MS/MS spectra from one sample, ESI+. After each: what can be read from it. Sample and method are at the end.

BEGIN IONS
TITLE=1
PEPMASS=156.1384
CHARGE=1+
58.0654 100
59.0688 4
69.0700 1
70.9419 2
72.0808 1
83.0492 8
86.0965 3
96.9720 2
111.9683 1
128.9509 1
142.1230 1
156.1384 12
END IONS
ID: The ion is C9H18NO+. Retention time: 3.6 min. Collision energy 40.
Peak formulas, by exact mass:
156.1384 = C9H18NO+ precursor
83.0492 = C5H7O+ loss of C4H11N
58.0654 = C3H8N+ loss of C6H10O

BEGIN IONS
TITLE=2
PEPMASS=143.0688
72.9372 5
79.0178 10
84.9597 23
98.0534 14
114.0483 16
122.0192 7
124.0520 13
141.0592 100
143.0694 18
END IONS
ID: Unassigned. Retention time: 4.0 min. Collision energy 40.

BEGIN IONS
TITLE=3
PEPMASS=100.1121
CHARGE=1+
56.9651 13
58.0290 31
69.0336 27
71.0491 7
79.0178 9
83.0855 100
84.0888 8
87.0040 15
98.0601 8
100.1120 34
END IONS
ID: The ion is C6H14N+. Retention time: 4.0 min. Collision energy 40.
Peak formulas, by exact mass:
100.1120 = C6H14N+ precursor
83.0855 = C6H11+ loss of NH3

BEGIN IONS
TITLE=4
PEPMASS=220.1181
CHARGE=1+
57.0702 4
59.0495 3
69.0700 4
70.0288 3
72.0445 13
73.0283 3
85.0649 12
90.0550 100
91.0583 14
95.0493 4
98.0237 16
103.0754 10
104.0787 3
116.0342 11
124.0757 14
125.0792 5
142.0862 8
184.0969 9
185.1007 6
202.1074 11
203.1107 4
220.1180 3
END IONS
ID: pantothenic acid, C9H17NO5, [M+H]+, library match (level 2). SMILES CC(C)(CO)C(O)C(=O)NCCC(=O)O Isomers are not excluded. Retention time: 4.3 min. Collision energy 40.
Peak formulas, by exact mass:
220.1180 = C9H18NO5+ precursor
202.1074 = C9H16NO4+ loss of H2O
184.0969 = C9H14NO3+ loss of 2 H2O
142.0862 = C7H12NO2+ loss of C2H6O3
124.0757 = C7H10NO+ loss of C2H8O4
116.0342 = C4H6NO3+ (piece *C(=O)NCCC(=O)O)
103.0754 = C5H11O2+ (piece *C(O)C(C)(C)CO)
98.0237 = C4H4NO2+
95.0493 = C6H7O+
90.0550 = C3H8NO2+
85.0649 = C5H9O+
73.0283 = C3H5O2+
72.0445 = C3H6NO+
70.0288 = C3H4NO+
69.0700 = C5H9+
59.0495 = C3H7O+
57.0702 = C4H9+

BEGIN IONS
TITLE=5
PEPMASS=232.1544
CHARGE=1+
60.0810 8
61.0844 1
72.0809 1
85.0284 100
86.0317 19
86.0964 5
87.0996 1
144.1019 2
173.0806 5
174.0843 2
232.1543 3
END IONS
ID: [M+H]+ of CAR 4:0, C11H21NO4; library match, given at the level the spectrum supports. Retention time: 4.4 min. Collision energy 40.
Peak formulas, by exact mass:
232.1543 = C11H22NO4+ precursor
173.0806 = C8H13O4+ loss of C3H9N
144.1019 = C7H14NO2+ loss of C4H8O2
85.0284 = C4H5O2+
60.0810 = C3H10N+

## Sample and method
Source: Caenorhabditis elegans
Treatment: heat shock
Method: positive mode
Extract: Unfractionated
Title: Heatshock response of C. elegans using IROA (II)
